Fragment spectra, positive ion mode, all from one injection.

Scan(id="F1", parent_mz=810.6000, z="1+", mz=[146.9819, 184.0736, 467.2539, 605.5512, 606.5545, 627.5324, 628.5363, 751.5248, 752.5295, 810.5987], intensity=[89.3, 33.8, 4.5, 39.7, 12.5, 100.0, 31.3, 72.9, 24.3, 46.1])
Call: The ion is C44H86NNaO8P+. Likely class: Glycerophospholipids. RT 22.2 min.
Annotated peaks: 146.9819 C2H5NaO4P+; 467.2539 C23H41NaO6P+; 605.5512 C39H73O4+; 751.5248 C41H77NaO8P+ (C3H9N lost); 810.5987 C44H86NNaO8P+ (precursor)

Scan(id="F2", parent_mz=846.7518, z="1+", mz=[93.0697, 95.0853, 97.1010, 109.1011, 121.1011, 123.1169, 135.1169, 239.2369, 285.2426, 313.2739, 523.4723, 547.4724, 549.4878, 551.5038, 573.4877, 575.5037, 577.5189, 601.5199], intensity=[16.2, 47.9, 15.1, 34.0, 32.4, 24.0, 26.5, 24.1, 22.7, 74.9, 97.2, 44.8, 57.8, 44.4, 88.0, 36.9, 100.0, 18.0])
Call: Lipid: TG 50:3 (C53H96O6, [M+NH4]+). Only the total of carbons and double bonds is known. RT 27.6 min.
Annotated peaks: 93.0697 C7H9+; 95.0853 C7H11+; 97.1010 C7H13+; 109.1011 C8H13+; 121.1011 C9H13+; 123.1169 C9H15+; 135.1169 C10H15+; 239.2369 C16H31O+; 285.2426 C17H33O3+; 313.2739 C19H37O3+; 523.4723 C33H63O4+; 547.4724 C35H63O4+; 549.4878 C35H65O4+; 551.5038 C35H67O4+; 573.4877 C37H65O4+; 575.5037 C37H67O4+; 577.5189 C37H69O4+; 601.5199 C39H69O4+

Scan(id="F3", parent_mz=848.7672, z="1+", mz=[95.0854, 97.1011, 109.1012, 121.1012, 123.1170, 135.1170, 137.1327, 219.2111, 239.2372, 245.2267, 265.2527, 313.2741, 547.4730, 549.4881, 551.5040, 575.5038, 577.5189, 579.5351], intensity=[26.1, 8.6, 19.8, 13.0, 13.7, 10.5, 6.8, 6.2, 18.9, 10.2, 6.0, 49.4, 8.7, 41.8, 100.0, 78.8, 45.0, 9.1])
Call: Lipid: TG 50:2 (C53H98O6, [M+NH4]+). RT 28.0 min.
Annotated peaks: 95.0854 C7H11+; 97.1011 C7H13+; 109.1012 C8H13+; 121.1012 C9H13+; 123.1170 C9H15+; 135.1170 C10H15+; 137.1327 C10H17+; 219.2111 C16H27+; 239.2372 C16H31O+; 245.2267 C18H29+; 265.2527 C18H33O+; 313.2741 C19H37O3+; 547.4730 C35H63O4+; 549.4881 C35H65O4+; 551.5040 C35H67O4+; 575.5038 C37H67O4+; 577.5189 C37H69O4+; 579.5351 C37H71O4+

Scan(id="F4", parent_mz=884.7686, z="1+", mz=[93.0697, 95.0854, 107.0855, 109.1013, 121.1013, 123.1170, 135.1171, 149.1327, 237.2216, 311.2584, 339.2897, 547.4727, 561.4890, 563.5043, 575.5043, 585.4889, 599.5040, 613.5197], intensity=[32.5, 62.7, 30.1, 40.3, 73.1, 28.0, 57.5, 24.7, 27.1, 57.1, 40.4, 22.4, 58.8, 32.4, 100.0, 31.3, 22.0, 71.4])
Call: Level 3: TG 53:5 | C56H98O6 | [M+NH4]+. RT 27.4 min.
Annotated peaks: 93.0697 C7H9+; 95.0854 C7H11+; 107.0855 C8H11+; 109.1013 C8H13+; 121.1013 C9H13+; 123.1170 C9H15+; 135.1171 C10H15+; 149.1327 C11H17+; 237.2216 C16H29O+; 311.2584 C19H35O3+; 339.2897 C21H39O3+; 547.4727 C35H63O4+; 561.4890 C36H65O4+; 563.5043 C36H67O4+; 575.5043 C37H67O4+; 585.4889 C38H65O4+; 599.5040 C39H67O4+; 613.5197 C40H69O4+

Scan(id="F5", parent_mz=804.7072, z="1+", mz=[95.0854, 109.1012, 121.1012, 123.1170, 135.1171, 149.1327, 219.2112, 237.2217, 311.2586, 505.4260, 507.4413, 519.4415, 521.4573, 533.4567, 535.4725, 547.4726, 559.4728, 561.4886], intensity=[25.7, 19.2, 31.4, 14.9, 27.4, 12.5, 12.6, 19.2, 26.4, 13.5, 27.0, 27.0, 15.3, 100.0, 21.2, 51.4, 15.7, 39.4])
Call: Level 3: TG 47:3 | C50H90O6 | [M+NH4]+. Only the total of carbons and double bonds is known. RT 26.6 min.
Annotated peaks: 95.0854 C7H11+; 109.1012 C8H13+; 121.1012 C9H13+; 123.1170 C9H15+; 135.1171 C10H15+; 149.1327 C11H17+; 219.2112 C16H27+; 237.2217 C16H29O+; 311.2586 C19H35O3+; 505.4260 C32H57O4+; 507.4413 C32H59O4+; 519.4415 C33H59O4+; 521.4573 C33H61O4+; 533.4567 C34H61O4+; 535.4725 C34H63O4+; 547.4726 C35H63O4+; 559.4728 C36H63O4+; 561.4886 C36H65O4+

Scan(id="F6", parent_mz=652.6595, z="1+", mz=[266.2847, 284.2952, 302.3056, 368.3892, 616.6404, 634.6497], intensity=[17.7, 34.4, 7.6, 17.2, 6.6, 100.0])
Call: [M+H]+ of Cer 42:0;O2, C42H85NO3; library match, given at the level the spectrum supports. (ceramide). RT 25.7 min.
Annotated peaks: 266.2847 C18H36N+; 284.2952 C18H38NO+; 302.3056 C18H40NO2+; 368.3892 C24H50NO+; 616.6404 C42H82NO+ (2 H2O lost); 634.6497 C42H84NO2+ (H2O lost)

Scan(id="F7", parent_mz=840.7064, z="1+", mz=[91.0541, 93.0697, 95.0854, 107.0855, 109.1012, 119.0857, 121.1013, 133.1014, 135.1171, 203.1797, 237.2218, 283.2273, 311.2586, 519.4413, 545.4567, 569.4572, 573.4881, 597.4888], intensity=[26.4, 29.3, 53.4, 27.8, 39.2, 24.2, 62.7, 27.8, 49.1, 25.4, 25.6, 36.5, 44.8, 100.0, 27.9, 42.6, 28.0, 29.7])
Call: Lipid: TG 50:6 (C53H90O6, [M+NH4]+). RT 26.2 min.
Annotated peaks: 91.0541 C7H7+; 93.0697 C7H9+; 95.0854 C7H11+; 107.0855 C8H11+; 109.1012 C8H13+; 119.0857 C9H11+; 121.1013 C9H13+; 133.1014 C10H13+; 135.1171 C10H15+; 203.1797 C15H23+; 237.2218 C16H29O+; 283.2273 C17H31O3+; 311.2586 C19H35O3+; 519.4413 C33H59O4+; 545.4567 C35H61O4+; 569.4572 C37H61O4+; 573.4881 C37H65O4+; 597.4888 C39H65O4+

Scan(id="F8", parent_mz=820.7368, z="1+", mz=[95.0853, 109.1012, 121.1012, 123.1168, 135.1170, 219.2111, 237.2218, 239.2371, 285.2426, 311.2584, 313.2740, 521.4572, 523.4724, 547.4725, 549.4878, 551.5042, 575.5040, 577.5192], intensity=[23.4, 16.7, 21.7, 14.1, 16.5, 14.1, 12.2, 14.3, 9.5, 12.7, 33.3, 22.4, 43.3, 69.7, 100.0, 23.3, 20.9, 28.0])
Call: [M+NH4]+ of TG 48:2, C51H94O6 (rule-based lipid annotation). RT 27.5 min.
Annotated peaks: 95.0853 C7H11+; 109.1012 C8H13+; 121.1012 C9H13+; 123.1168 C9H15+; 135.1170 C10H15+; 219.2111 C16H27+; 237.2218 C16H29O+; 239.2371 C16H31O+; 285.2426 C17H33O3+; 311.2584 C19H35O3+; 313.2740 C19H37O3+; 521.4572 C33H61O4+; 523.4724 C33H63O4+; 547.4725 C35H63O4+; 549.4878 C35H65O4+; 551.5042 C35H67O4+; 575.5040 C37H67O4+; 577.5192 C37H69O4+

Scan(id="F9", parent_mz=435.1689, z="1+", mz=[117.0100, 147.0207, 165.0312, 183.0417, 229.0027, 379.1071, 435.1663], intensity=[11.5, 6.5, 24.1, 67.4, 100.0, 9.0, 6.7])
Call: Likely formula C19H32O7P2 ([M+H]+, ion C19H33O7P2+). Likely class: Benzene and substituted derivatives. RT 7.6 min.
Structure candidates for C19H32O7P2 [M+H]+, most likely first: CC(C)(C)c1ccc(OP2OCC(CO)(COP(O)O)CO2)c(C(C)(C)C)c1 (in silico) 20%; other 80%
Annotated peaks: 147.0207 C5H8O3P+; 165.0312 C5H10O4P+; 229.0027 C5H11O6P2+; 379.1071 C15H25O7P2+ (C4H8 lost); 435.1663 C19H33O7P2+ (precursor)

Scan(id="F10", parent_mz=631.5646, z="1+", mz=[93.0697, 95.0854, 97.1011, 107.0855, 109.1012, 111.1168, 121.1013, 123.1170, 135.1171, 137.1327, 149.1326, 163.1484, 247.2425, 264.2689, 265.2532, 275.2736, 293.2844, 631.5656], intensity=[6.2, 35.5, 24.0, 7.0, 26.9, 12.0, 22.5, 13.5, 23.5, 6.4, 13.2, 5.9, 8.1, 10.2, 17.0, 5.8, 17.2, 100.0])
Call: Tentative composition C41H75O4+. RT 24.4 min.
Annotated peaks: 93.0697 C7H9+; 95.0854 C7H11+; 97.1011 C7H13+; 107.0855 C8H11+; 109.1012 C8H13+; 111.1168 C8H15+; 121.1013 C9H13+; 123.1170 C9H15+; 135.1171 C10H15+; 137.1327 C10H17+; 149.1326 C11H17+; 163.1484 C12H19+; 247.2425 C18H31+; 265.2532 C18H33O+; 275.2736 C20H35+; 293.2844 C20H37O+; 631.5656 C41H75O4+ (precursor)

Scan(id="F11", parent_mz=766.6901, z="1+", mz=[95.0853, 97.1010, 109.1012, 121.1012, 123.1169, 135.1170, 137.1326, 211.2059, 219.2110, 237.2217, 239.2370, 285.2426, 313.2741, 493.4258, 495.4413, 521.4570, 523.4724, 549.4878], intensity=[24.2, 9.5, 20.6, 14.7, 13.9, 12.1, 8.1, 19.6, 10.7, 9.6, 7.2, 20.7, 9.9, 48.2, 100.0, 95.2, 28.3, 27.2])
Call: Lipid: TG 44:1 (C47H88O6, [M+NH4]+). RT 26.8 min.
Annotated peaks: 95.0853 C7H11+; 97.1010 C7H13+; 109.1012 C8H13+; 121.1012 C9H13+; 123.1169 C9H15+; 135.1170 C10H15+; 137.1326 C10H17+; 211.2059 C14H27O+; 219.2110 C16H27+; 237.2217 C16H29O+; 239.2370 C16H31O+; 285.2426 C17H33O3+; 313.2741 C19H37O3+; 493.4258 C31H57O4+; 495.4413 C31H59O4+; 521.4570 C33H61O4+; 523.4724 C33H63O4+; 549.4878 C35H65O4+

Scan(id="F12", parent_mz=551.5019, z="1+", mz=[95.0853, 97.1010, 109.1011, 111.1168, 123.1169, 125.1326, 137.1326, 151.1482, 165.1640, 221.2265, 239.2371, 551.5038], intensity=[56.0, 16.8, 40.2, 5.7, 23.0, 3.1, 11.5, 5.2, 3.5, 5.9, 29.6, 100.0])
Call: The ion is C35H67O4+. RT 23.3 min.
Annotated peaks: 95.0853 C7H11+; 97.1010 C7H13+; 109.1011 C8H13+; 111.1168 C8H15+; 123.1169 C9H15+; 125.1326 C9H17+; 137.1326 C10H17+; 151.1482 C11H19+; 165.1640 C12H21+; 221.2265 C16H29+; 239.2371 C16H31O+; 551.5038 C35H67O4+ (precursor)

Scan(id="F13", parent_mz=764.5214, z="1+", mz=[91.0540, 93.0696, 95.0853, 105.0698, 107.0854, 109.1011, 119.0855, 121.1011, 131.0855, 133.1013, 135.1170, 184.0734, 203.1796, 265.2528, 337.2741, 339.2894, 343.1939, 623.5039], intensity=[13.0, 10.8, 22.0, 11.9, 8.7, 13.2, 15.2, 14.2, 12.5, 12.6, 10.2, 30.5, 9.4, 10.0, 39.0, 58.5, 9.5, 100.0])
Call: The ion is C43H75NO8P+. Likely class: Glycerophospholipids. RT 18.3 min.
Annotated peaks: 91.0540 C7H7+; 93.0696 C7H9+; 95.0853 C7H11+; 105.0698 C8H9+; 107.0854 C8H11+; 109.1011 C8H13+; 119.0855 C9H11+; 121.1011 C9H13+; 131.0855 C10H11+; 133.1013 C10H13+; 135.1170 C10H15+; 184.0734 C5H15NO4P+; 203.1796 C15H23+; 265.2528 C18H33O+; 337.2741 C21H37O3+; 339.2894 C21H39O3+; 623.5039 C41H67O4+

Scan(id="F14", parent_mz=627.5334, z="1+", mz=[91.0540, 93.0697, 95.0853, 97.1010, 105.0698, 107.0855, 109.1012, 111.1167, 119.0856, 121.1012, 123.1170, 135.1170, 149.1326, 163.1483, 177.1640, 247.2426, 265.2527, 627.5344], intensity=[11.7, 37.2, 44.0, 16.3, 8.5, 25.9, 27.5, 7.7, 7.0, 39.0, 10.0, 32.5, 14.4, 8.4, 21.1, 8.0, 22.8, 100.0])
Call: Likely formula C41H72O5 ([M+H-H2O]+, ion C41H71O4+). Likely class: Glycerolipids. RT 16.4 min.
Annotated peaks: 91.0540 C7H7+; 93.0697 C7H9+; 95.0853 C7H11+; 97.1010 C7H13+; 105.0698 C8H9+; 107.0855 C8H11+; 109.1012 C8H13+; 111.1167 C8H15+; 119.0856 C9H11+; 121.1012 C9H13+; 123.1170 C9H15+; 135.1170 C10H15+; 149.1326 C11H17+; 163.1483 C12H19+; 177.1640 C13H21+; 247.2426 C18H31+; 265.2527 C18H33O+; 627.5344 C41H71O4+ (precursor)

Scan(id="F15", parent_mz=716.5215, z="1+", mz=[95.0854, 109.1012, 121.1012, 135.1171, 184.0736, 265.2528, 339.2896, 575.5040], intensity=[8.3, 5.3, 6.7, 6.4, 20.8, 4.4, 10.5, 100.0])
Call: The ion is C39H75NO8P+. Likely class: Glycerophospholipids. RT 19.7 min.
Annotated peaks: 95.0854 C7H11+; 109.1012 C8H13+; 121.1012 C9H13+; 135.1171 C10H15+; 184.0736 C5H15NO4P+; 265.2528 C18H33O+; 339.2896 C21H39O3+; 575.5040 C37H67O4+

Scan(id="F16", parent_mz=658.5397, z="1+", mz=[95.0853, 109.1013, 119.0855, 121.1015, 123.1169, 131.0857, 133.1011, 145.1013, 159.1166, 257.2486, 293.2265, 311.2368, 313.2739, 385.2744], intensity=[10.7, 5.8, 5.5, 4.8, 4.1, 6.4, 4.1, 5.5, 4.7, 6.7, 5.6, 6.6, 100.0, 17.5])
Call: Likely formula C41H68O5 ([M+NH4]+, ion C41H72NO5+). Likely class: Glycerolipids. RT 22.0 min.
Annotated peaks: 95.0853 C7H11+; 109.1013 C8H13+; 119.0855 C9H11+; 121.1015 C9H13+; 123.1169 C9H15+; 131.0857 C10H11+; 133.1011 C10H13+; 145.1013 C11H13+; 159.1166 C12H15+; 257.2486 C16H33O2+; 293.2265 C22H29+; 311.2368 C22H31O+; 313.2739 C19H37O3+; 385.2744 C25H37O3+

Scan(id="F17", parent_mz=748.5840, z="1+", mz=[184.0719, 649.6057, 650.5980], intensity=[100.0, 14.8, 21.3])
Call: Fragments are those of a phosphatidylcholine. Mass fits PC 33:0, C41H82NO8P, as [M+H]+. RT 21.2 min.

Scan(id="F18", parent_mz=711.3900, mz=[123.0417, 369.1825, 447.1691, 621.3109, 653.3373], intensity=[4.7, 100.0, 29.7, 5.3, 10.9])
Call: No annotation. RT 10.0 min.

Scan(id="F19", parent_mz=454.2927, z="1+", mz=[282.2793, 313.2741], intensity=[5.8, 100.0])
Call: Level 3: LPE 16:0 | C21H44NO7P | [M+H]+. RT 7.9 min.
Annotated peaks: 282.2793 C18H36NO+; 313.2741 C19H37O3+

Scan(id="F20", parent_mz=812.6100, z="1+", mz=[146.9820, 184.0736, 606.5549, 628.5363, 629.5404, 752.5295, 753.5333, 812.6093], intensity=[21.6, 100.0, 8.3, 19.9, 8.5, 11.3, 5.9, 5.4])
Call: Likely formula C46H86NO8P ([M+H]+, ion C46H87NO8P+). Likely class: Glycerophospholipids. RT 22.2 min.
Annotated peaks: 184.0736 C5H15NO4P+; 812.6093 C46H87NO8P+ (precursor)

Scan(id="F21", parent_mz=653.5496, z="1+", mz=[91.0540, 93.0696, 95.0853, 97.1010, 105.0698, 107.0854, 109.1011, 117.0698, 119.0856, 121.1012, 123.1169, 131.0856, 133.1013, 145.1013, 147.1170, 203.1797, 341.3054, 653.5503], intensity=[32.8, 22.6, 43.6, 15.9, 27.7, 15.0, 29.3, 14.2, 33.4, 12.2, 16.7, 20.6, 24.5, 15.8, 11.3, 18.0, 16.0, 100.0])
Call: The ion is C43H73O4+. Likely class: Glycerolipids. RT 18.1 min.
Annotated peaks: 91.0540 C7H7+; 93.0696 C7H9+; 95.0853 C7H11+; 97.1010 C7H13+; 105.0698 C8H9+; 107.0854 C8H11+; 109.1011 C8H13+; 117.0698 C9H9+; 119.0856 C9H11+; 121.1012 C9H13+; 123.1169 C9H15+; 131.0856 C10H11+; 133.1013 C10H13+; 145.1013 C11H13+; 147.1170 C11H15+; 203.1797 C15H23+; 341.3054 C21H41O3+; 653.5503 C43H73O4+ (precursor)

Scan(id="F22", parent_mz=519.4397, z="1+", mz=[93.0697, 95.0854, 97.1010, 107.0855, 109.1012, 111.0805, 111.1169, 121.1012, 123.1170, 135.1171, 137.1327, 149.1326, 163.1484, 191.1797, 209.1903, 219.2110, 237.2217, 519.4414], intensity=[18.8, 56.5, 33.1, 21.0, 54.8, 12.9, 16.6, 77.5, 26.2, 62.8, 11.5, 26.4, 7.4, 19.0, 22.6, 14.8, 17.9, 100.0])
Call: The ion is C33H59O4+. RT 26.2 min.
Annotated peaks: 93.0697 C7H9+; 95.0854 C7H11+; 97.1010 C7H13+; 107.0855 C8H11+; 109.1012 C8H13+; 111.0805 C7H11O+; 111.1169 C8H15+; 121.1012 C9H13+; 123.1170 C9H15+; 135.1171 C10H15+; 137.1327 C10H17+; 149.1326 C11H17+; 163.1484 C12H19+; 191.1797 C14H23+; 209.1903 C14H25O+; 219.2110 C16H27+; 237.2217 C16H29O+; 519.4414 C33H59O4+ (precursor)

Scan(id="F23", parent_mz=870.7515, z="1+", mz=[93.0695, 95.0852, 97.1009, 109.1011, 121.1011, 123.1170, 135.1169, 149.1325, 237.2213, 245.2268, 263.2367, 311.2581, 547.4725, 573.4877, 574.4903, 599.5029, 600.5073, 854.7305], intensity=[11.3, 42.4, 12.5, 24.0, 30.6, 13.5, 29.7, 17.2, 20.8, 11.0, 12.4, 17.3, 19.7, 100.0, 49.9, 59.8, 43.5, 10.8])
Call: Level 3: TG 52:5 | C55H96O6 | [M+NH4]+. RT 26.9 min.
Annotated peaks: 93.0695 C7H9+; 95.0852 C7H11+; 97.1009 C7H13+; 109.1011 C8H13+; 121.1011 C9H13+; 123.1170 C9H15+; 135.1169 C10H15+; 149.1325 C11H17+; 237.2213 C16H29O+; 245.2268 C18H29+; 263.2367 C18H31O+; 311.2581 C19H35O3+; 547.4725 C35H63O4+; 573.4877 C37H65O4+; 599.5029 C39H67O4+

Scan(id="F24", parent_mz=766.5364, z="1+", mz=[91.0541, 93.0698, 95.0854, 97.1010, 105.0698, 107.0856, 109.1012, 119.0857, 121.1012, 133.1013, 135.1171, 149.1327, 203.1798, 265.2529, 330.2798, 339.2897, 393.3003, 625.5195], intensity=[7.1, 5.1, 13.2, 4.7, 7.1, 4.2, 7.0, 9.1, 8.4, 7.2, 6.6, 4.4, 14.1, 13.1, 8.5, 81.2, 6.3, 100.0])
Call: phosphatidylethanolamine; PE 38:5; C43H76NO8P; [M+H]+. Only the total of carbons and double bonds is known. RT 19.4 min.
Annotated peaks: 91.0541 C7H7+; 93.0698 C7H9+; 95.0854 C7H11+; 97.1010 C7H13+; 105.0698 C8H9+; 107.0856 C8H11+; 109.1012 C8H13+; 119.0857 C9H11+; 121.1012 C9H13+; 133.1013 C10H13+; 135.1171 C10H15+; 149.1327 C11H17+; 203.1798 C15H23+; 265.2529 C18H33O+; 330.2798 C22H36NO+; 339.2897 C21H39O3+; 393.3003 C24H41O4+; 625.5195 C41H69O4+

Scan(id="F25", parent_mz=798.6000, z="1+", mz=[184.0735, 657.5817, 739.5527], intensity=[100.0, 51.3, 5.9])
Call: The ion is C45H85NO8P+. Likely class: Glycerophospholipids. RT 23.1 min.
Annotated peaks: 184.0735 C5H15NO4P+; 657.5817 C43H77O4+

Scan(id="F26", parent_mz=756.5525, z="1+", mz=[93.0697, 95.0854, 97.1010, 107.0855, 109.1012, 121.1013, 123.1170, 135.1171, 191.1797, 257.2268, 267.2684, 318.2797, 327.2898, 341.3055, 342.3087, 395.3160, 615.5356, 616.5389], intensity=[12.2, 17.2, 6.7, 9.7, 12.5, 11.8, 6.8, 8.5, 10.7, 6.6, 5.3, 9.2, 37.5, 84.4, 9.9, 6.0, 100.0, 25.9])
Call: The ion is C42H79NO8P+. Likely class: Glycerophospholipids. RT 21.6 min.
Annotated peaks: 93.0697 C7H9+; 95.0854 C7H11+; 97.1010 C7H13+; 107.0855 C8H11+; 109.1012 C8H13+; 121.1013 C9H13+; 123.1170 C9H15+; 135.1171 C10H15+; 191.1797 C14H23+; 257.2268 C19H29+; 267.2684 C18H35O+; 318.2797 C21H36NO+; 327.2898 C20H39O3+; 341.3055 C21H41O3+; 395.3160 C24H43O4+; 615.5356 C40H71O4+

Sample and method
Source: Homo sapiens
Mass spectrometer: LTQ Orbitrap Velos
Preparation in this study: Lipids extracted from cell monolayers by chloroform/methanol (MPLEx); lipid phase analysed by LC-MS/MS on an LTQ Orbitrap Velos, positive mode.
Method: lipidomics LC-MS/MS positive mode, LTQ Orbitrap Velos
Extract: chloroform/methanol lipid phase (MPLEx)
Time: 24 h
Material: hepatocarcinoma cell line cells
Treatment: Ebola virus infection
Dataset: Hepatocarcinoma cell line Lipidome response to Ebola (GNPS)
Tags: omics, lipidomics, Ebola
Repository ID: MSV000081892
